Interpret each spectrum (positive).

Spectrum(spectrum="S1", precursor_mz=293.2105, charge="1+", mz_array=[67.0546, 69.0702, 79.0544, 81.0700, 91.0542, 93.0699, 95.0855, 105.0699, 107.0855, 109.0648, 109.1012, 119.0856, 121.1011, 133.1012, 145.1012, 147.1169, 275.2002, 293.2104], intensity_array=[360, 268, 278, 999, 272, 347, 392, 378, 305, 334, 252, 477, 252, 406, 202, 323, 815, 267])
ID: Composition C18H29O3+; not identified further. RT 3.7 min.
Peaks:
m/z 67.0546 C5H7+
m/z 69.0702 C5H9+
m/z 79.0544 C6H7+
m/z 81.0700 C6H9+
m/z 91.0542 C7H7+
m/z 93.0699 C7H9+
m/z 95.0855 C7H11+
m/z 105.0699 C8H9+
m/z 107.0855 C8H11+
m/z 109.0648 C7H9O+
m/z 109.1012 C8H13+
m/z 119.0856 C9H11+
m/z 121.1011 C9H13+
m/z 133.1012 C10H13+
m/z 145.1012 C11H13+
m/z 147.1169 C11H15+
m/z 275.2002 C18H27O2+
m/z 293.2104 C18H29O3+ (precursor)

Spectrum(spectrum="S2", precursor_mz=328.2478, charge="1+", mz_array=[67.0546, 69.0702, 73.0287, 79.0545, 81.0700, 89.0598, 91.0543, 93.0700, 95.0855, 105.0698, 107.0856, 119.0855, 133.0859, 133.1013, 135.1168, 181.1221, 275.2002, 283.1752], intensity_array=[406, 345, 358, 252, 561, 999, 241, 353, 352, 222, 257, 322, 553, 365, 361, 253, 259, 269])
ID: Ion C18H34NO4+, likely [M+NH4]+ of C18H30O4; structure open. RT 3.8 min.
Peaks:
m/z 67.0546 C5H7+
m/z 69.0702 C5H9+
m/z 73.0287 C3H5O2+
m/z 79.0545 C6H7+
m/z 81.0700 C6H9+
m/z 91.0543 C7H7+
m/z 93.0700 C7H9+
m/z 95.0855 C7H11+
m/z 105.0698 C8H9+
m/z 107.0856 C8H11+
m/z 119.0855 C9H11+
m/z 133.1013 C10H13+
m/z 135.1168 C10H15+
m/z 181.1221 C11H17O2+
m/z 275.2002 C18H27O2+

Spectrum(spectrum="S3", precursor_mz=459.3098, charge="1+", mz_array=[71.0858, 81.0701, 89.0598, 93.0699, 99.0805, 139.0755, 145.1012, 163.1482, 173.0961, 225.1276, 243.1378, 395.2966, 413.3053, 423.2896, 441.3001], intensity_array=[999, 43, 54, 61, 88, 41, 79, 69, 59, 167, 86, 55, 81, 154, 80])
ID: Composition C28H43O5+; not identified further. RT 3.7 min.
Peaks:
m/z 71.0858 C5H11+
m/z 81.0701 C6H9+
m/z 93.0699 C7H9+
m/z 99.0805 C6H11O+
m/z 139.0755 C8H11O2+
m/z 145.1012 C11H13+
m/z 163.1482 C12H19+
m/z 173.0961 C12H13O+
m/z 225.1276 C16H17O+
m/z 243.1378 C16H19O2+
m/z 395.2966 C27H39O2+
m/z 413.3053 C27H41O3+
m/z 423.2896 C28H39O3+
m/z 441.3001 C28H41O4+

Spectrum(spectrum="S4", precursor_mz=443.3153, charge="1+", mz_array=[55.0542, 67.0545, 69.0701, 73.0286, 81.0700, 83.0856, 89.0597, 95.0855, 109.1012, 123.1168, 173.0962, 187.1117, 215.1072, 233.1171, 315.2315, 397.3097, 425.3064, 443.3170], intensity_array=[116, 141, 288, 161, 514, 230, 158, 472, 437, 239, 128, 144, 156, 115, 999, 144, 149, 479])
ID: Composition C28H43O4+; not identified further. RT 3.7 min.
Peaks:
m/z 55.0542 C4H7+
m/z 67.0545 C5H7+
m/z 69.0701 C5H9+
m/z 73.0286 C3H5O2+
m/z 81.0700 C6H9+
m/z 83.0856 C6H11+
m/z 95.0855 C7H11+
m/z 109.1012 C8H13+
m/z 123.1168 C9H15+
m/z 173.0962 C12H13O+
m/z 187.1117 C13H15O+
m/z 215.1072 C14H15O2+
m/z 233.1171 C14H17O3+
m/z 315.2315 C21H31O2+
m/z 397.3097 C27H41O2+
m/z 425.3064 C28H41O3+
m/z 443.3170 C28H43O4+ (precursor)

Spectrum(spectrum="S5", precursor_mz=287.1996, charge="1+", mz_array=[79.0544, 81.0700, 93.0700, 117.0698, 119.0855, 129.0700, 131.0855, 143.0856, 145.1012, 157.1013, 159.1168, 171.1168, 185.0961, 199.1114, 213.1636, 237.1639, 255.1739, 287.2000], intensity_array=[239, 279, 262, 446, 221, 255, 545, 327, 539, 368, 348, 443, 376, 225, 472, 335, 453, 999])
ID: Composition C19H27O2+; not identified further. RT 3.7 min.
Peaks:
m/z 79.0544 C6H7+
m/z 81.0700 C6H9+
m/z 93.0700 C7H9+
m/z 117.0698 C9H9+
m/z 119.0855 C9H11+
m/z 129.0700 C10H9+
m/z 131.0855 C10H11+
m/z 143.0856 C11H11+
m/z 145.1012 C11H13+
m/z 157.1013 C12H13+
m/z 159.1168 C12H15+
m/z 171.1168 C13H15+
m/z 185.0961 C13H13O+
m/z 199.1114 C14H15O+
m/z 213.1636 C16H21+
m/z 237.1639 C18H21+
m/z 255.1739 C18H23O+
m/z 287.2000 C19H27O2+ (precursor)

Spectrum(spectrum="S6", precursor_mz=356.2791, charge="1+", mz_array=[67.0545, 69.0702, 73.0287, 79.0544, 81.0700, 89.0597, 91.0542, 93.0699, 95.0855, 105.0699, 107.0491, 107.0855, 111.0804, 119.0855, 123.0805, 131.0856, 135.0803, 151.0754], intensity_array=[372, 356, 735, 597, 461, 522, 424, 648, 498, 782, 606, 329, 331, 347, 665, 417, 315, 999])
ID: Ion C20H38NO4+, likely [M+NH4]+ of C20H34O4; structure open. RT 3.8 min.
Peaks:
m/z 67.0545 C5H7+
m/z 69.0702 C5H9+
m/z 73.0287 C3H5O2+
m/z 79.0544 C6H7+
m/z 81.0700 C6H9+
m/z 91.0542 C7H7+
m/z 93.0699 C7H9+
m/z 95.0855 C7H11+
m/z 105.0699 C8H9+
m/z 107.0491 C7H7O+
m/z 107.0855 C8H11+
m/z 111.0804 C7H11O+
m/z 119.0855 C9H11+
m/z 123.0805 C8H11O+
m/z 131.0856 C10H11+
m/z 135.0803 C9H11O+
m/z 151.0754 C9H11O2+

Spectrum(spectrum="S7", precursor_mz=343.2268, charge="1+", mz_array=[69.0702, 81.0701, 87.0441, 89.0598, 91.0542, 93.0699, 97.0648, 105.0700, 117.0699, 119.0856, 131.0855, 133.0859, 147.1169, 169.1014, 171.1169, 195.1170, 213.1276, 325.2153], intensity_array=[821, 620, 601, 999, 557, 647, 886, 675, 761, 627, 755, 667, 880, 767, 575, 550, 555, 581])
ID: Composition C22H31O3+; not identified further. RT 3.7 min.
Peaks:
m/z 69.0702 C5H9+
m/z 81.0701 C6H9+
m/z 87.0441 C4H7O2+
m/z 91.0542 C7H7+
m/z 93.0699 C7H9+
m/z 97.0648 C6H9O+
m/z 105.0700 C8H9+
m/z 117.0699 C9H9+
m/z 119.0856 C9H11+
m/z 131.0855 C10H11+
m/z 147.1169 C11H15+
m/z 169.1014 C13H13+
m/z 171.1169 C13H15+
m/z 195.1170 C15H15+
m/z 213.1276 C15H17O+
m/z 325.2153 C22H29O2+

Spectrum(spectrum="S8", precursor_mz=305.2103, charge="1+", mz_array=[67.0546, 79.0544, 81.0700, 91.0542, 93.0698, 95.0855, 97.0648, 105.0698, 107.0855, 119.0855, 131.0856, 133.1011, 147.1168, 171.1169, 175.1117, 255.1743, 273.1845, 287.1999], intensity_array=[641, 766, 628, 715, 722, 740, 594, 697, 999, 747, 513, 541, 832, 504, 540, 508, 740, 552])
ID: No confident match or formula. RT 3.7 min.

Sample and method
Source given for the study: environmental samples
Acquired on: Q Exactive
Preparation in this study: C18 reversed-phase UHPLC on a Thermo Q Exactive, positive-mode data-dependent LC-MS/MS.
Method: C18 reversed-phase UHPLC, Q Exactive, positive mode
Data set: EMP 500 Metabolomics
Repository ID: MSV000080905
